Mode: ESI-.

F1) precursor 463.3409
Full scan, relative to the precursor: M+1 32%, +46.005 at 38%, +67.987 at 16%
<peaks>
[78.959,5]
[123.045,7] (C7H7O2-)
[136.052,7]
[174.955,4]
[196.037,7]
[317.912,4]
[419.351,100] (C27H47O3- loss of CO2)
[463.336,4] (C28H47O5- (precursor))
</peaks>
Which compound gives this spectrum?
Ion formula C28H47O5-; adduct and structure open. Class: Prenol lipids. Observed at 2.7 min. Energy setting: 35.

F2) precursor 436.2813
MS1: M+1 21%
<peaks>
[77.893,2]
[78.958,16] (O3P-)
[96.866,2]
[129.891,2]
[140.011,9] (C2H7NO4P-)
[155.103,2]
[157.946,2]
[196.037,30] (C5H11NO5P-)
[239.236,15] (C16H31O-)
[295.228,2] (C18H31O3-)
[375.229,3] (C19H36O5P- loss of C2H7NO)
[427.415,2]
[436.281,100] (C21H43NO6P- (precursor))
</peaks>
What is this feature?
Ion formula C21H43NO6P-; adduct and structure open. Class: Glycerophospholipids. Observed at 2.7 min. Energy setting: 35.

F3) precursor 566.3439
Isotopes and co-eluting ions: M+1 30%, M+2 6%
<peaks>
[224.068,7] (C7H15NO5P-)
[281.247,100] (C18H33O2-)
[506.323,94] (C25H49NO7P- loss of C2H4O2)
</peaks>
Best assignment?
LPC 18:1, C26H52NO7P, [M+HCOO]-; lysophosphatidylcholine by its class-specific fragments. Observed at 2.5 min. Energy setting: 35.

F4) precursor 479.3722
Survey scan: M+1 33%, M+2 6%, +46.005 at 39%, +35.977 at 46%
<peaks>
[123.045,5] (C7H7O2-)
[127.076,6] (C7H11O2-)
[136.052,9]
[137.060,52] (C8H9O2-)
[151.076,17] (C9H11O2-)
[155.071,8] (C8H11O3-)
[165.091,5] (C10H13O2-)
[193.086,12] (C11H13O3-)
[281.284,8] (C19H37O-)
[323.294,7] (C21H39O2-)
[341.304,47] (C21H41O3-)
[419.351,100] (C27H47O3- loss of C2H4O2)
[461.362,6] (C29H49O4- loss of H2O)
[479.370,8] (C29H51O5- (precursor))
</peaks>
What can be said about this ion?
Tentative composition C29H51O5-. Observed at 3.3 min. Energy setting: 35.

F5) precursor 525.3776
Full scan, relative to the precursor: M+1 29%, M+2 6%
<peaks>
[125.096,60] (C8H13O-)
[187.097,35] (C9H15O4-)
[243.122,19] (C12H19O5-)
[261.133,20] (C12H21O6-)
[281.247,100] (C18H33O2-)
[465.316,7] (C27H45O6- loss of C3H8O)
[525.378,77] (C30H53O7- (precursor))
</peaks>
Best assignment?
Ion formula C30H53O7-; adduct and structure open. Class: Glycerolipids. Observed at 2.7 min. Energy setting: 35.

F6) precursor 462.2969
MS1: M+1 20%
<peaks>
[73.991,2]
[78.958,13] (O3P-)
[140.011,10] (C2H7NO4P-)
[151.886,2]
[196.037,21] (C5H11NO5P-)
[265.252,13] (C18H33O-)
[462.297,100] (C23H45NO6P- (precursor))
</peaks>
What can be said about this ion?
Ion formula C23H45NO6P-; adduct and structure open. Class: Glycerophospholipids. Observed at 2.7 min. Energy setting: 35.

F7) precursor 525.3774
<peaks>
[78.958,7]
[125.096,34] (C8H13O-)
[152.995,11]
[168.042,4]
[187.097,21] (C9H15O4-)
[224.068,5]
[225.072,4]
[239.237,4] (C16H31O-)
[240.240,8]
[243.122,8] (C12H19O5-)
[261.133,15] (C12H21O6-)
[281.247,39] (C18H33O2-)
[438.269,6]
[464.314,6]
[465.316,100] (C27H45O6- loss of C3H8O)
[479.360,6]
[525.378,35] (C30H53O7- (precursor))
</peaks>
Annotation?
Ion formula C30H53O7-; adduct and structure open. Class: Glycerolipids. Observed at 2.5 min. Energy setting: 35.

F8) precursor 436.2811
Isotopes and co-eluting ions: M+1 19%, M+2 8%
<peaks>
[70.008,1]
[78.958,12] (O3P-)
[140.011,13] (C2H7NO4P-)
[145.021,1]
[152.995,1] (C3H6O5P-)
[178.000,1]
[196.037,18] (C5H11NO5P-)
[239.237,16] (C16H31O-)
[244.839,1]
[264.327,1]
[278.325,1]
[351.953,1]
[375.228,3] (C19H36O5P- loss of C2H7NO)
[432.834,1]
[436.281,100] (C21H43NO6P- (precursor))
</peaks>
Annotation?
Ion formula C21H43NO6P-; adduct and structure open. Class: Glycerophospholipids. Observed at 2.6 min. Energy setting: 35.

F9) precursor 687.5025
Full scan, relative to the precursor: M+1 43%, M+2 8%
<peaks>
[122.867,10]
[154.941,7]
[226.110,7]
[255.231,100] (C16H31O2-)
[270.831,7]
[283.262,44] (C18H35O2-)
[311.219,8] (C18H31O4-)
[329.232,13] (C18H33O5-)
[641.424,10]
</peaks>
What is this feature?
Ion formula C38H71O10-; adduct and structure open. Observed at 3.4 min. Energy setting: 35.

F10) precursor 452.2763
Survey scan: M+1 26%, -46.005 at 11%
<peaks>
[196.037,8] (C5H11NO5P-)
[255.232,100] (C16H31O2-)
[452.277,51] (C21H43NO7P- (precursor))
</peaks>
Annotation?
lysophosphatidylethanolamine; LPE 16:0; C21H44NO7P; [M-H]-. The spectrum gives chain length, not branching or attachment site. Observed at 2.5 min. Energy setting: 35.

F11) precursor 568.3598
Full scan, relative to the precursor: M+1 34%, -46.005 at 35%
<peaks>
[96.947,9]
[283.263,100] (C18H35O2-)
[359.357,10]
[508.339,99] (C25H51NO7P- loss of C2H4O2)
[508.766,11]
</peaks>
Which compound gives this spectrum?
Fragments are those of a lysophosphatidylcholine. Mass fits LPC 18:0, C26H54NO7P, as [M+HCOO]-. Observed at 3.0 min. Energy setting: 35.

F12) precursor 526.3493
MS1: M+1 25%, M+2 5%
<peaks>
[78.958,7] (O3P-)
[168.042,5] (C4H11NO4P-)
[282.250,4]
[377.244,8] (C19H38O5P-)
[466.328,100] (C23H49NO6P- loss of C2H4O2)
</peaks>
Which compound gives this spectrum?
C25H53NO8P-; most likely C24H52NO6P as [M+HCOO]-. No structure assigned. Class: Glycerophospholipids. Observed at 2.7 min. Energy setting: 35.

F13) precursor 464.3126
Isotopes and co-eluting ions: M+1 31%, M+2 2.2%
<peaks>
[78.958,14] (O3P-)
[140.011,7] (C2H7NO4P-)
[152.995,2] (C3H6O5P-)
[188.029,1]
[196.037,23] (C5H11NO5P-)
[265.253,1] (C18H33O-)
[267.268,13] (C18H35O-)
[396.846,1]
[403.260,2] (C21H40O5P- loss of C2H7NO)
[464.312,100] (C23H47NO6P- (precursor))
</peaks>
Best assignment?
Ion formula C23H47NO6P-; adduct and structure open. Class: Glycerophospholipids. Observed at 3.1 min. Energy setting: 35.

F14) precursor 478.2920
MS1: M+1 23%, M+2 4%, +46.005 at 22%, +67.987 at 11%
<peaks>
[196.037,10] (C5H11NO5P-)
[281.247,100] (C18H33O2-)
[478.292,48] (C23H45NO7P- (precursor))
</peaks>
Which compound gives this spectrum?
Fragments are those of a lysophosphatidylethanolamine. Mass fits LPE 18:1, C23H46NO7P, as [M-H]-. Double-bond position and branching are not determined. Observed at 2.5 min. Energy setting: 35.

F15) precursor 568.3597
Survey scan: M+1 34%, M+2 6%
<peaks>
[283.263,52] (C18H35O2-)
[284.266,99]
[391.233,25]
[508.338,10] (C25H51NO7P- loss of C2H4O2)
[509.342,100]
[523.330,16]
</peaks>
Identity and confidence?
LPC 18:0, C26H54NO7P, [M+HCOO]-; lysophosphatidylcholine by its class-specific fragments. Observed at 2.7 min. Energy setting: 35.

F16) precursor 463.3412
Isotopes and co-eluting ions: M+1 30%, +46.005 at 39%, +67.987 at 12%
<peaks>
[136.052,6]
[419.351,100] (C27H47O3- loss of CO2)
</peaks>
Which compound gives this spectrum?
Ion formula C28H47O5-; adduct and structure open. Class: Prenol lipids. Observed at 2.6 min. Energy setting: 35.

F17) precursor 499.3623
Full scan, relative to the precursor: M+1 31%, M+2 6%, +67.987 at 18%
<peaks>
[125.096,79] (C8H13O-)
[187.097,50] (C9H15O4-)
[243.123,22] (C12H19O5-)
[255.232,100] (C16H31O2-)
[261.133,32] (C12H21O6-)
[499.362,86] (C28H51O7- (precursor))
</peaks>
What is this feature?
Ion formula C28H51O7-; adduct and structure open. Class: Glycerolipids. Observed at 2.6 min. Energy setting: 35.

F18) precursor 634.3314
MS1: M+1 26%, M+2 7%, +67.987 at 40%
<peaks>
[112.985,100] (C2H2NaO4-)
[163.107,6]
[192.135,6] (C10H19NNaO-)
[315.302,7]
[558.724,7]
</peaks>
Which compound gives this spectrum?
Ion formula C28H54NNaO11P-; adduct and structure open. This ion alone may not settle the call. Observed at 2.5 min. Energy setting: 35.

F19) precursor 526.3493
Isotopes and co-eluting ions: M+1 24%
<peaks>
[78.958,7] (O3P-)
[168.042,7] (C4H11NO4P-)
[282.250,4]
[377.244,8] (C19H38O5P-)
[466.328,100] (C23H49NO6P- loss of C2H4O2)
</peaks>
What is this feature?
C25H53NO8P-; most likely C24H52NO6P as [M+HCOO]-. No structure assigned. Class: Glycerophospholipids. Observed at 2.7 min. Energy setting: 35.

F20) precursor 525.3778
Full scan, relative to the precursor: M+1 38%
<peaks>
[94.879,6]
[123.081,6] (C8H11O-)
[125.096,59] (C8H13O-)
[152.995,17]
[153.002,6]
[175.924,6]
[187.096,26] (C9H15O4-)
[243.123,16] (C12H19O5-)
[261.133,24] (C12H21O6-)
[281.247,100] (C18H33O2-)
[326.840,6]
[492.972,9]
[525.378,81] (C30H53O7- (precursor))
</peaks>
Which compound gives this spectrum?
Ion formula C30H53O7-; adduct and structure open. Class: Glycerolipids. Observed at 2.7 min. Energy setting: 35.

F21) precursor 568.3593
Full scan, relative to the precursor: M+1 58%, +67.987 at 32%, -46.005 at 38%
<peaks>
[104.957,12]
[206.937,13]
[214.038,13]
[262.772,13]
[283.263,93] (C18H35O2-)
[508.340,100] (C25H51NO7P- loss of C2H4O2)
</peaks>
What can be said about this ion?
Fragments are those of a lysophosphatidylcholine. Mass fits LPC 18:0, C26H54NO7P, as [M+HCOO]-. Observed at 3.1 min. Energy setting: 35.

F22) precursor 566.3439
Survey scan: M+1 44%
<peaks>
[164.927,5]
[224.068,5] (C7H15NO5P-)
[281.247,100] (C18H33O2-)
[506.323,90] (C25H49NO7P- loss of C2H4O2)
[520.234,6]
</peaks>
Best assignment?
[M+HCOO]- of LPC 18:1, C26H52NO7P (rule-based lipid annotation). Observed at 2.6 min. Energy setting: 35.

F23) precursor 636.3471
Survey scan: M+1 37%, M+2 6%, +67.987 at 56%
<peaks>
[112.985,100] (C2H2NaO4-)
[139.821,5]
[146.984,5] (C4H4O4P-)
[149.019,6]
[153.141,5]
[362.778,6]
[471.214,6]
[588.319,5]
[620.551,6]
</peaks>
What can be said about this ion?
Ion formula C28H56NNaO11P-; adduct and structure open. This ion alone may not settle the call. Observed at 2.8 min. Energy setting: 35.

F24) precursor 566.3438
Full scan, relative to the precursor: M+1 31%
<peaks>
[224.068,8] (C7H15NO5P-)
[281.247,100] (C18H33O2-)
[506.323,93] (C25H49NO7P- loss of C2H4O2)
</peaks>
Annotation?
Lipid: LPC 18:1 (C26H52NO7P, [M+HCOO]-). Observed at 2.6 min. Energy setting: 35.

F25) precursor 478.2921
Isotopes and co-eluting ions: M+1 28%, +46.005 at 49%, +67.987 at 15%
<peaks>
[129.075,4]
[196.037,9] (C5H11NO5P-)
[236.104,6] (C9H19NO4P-)
[277.733,4]
[281.247,100] (C18H33O2-)
[343.995,5]
[478.292,53] (C23H45NO7P- (precursor))
</peaks>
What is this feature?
Level 3: LPE 18:1 | C23H46NO7P | [M-H]-. Double-bond position and branching are not determined. Observed at 2.6 min. Energy setting: 35.

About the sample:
Sample origin: Homo sapiens
MS platform: Obitrap ID-X Tribrid
Run details: material: tibial bone; method: HILIC, negative ESI, metabolomics; time: 2-10 days (fresh, pre-placement); clinical group: deceased body donor; decomposition stage: Fresh
Data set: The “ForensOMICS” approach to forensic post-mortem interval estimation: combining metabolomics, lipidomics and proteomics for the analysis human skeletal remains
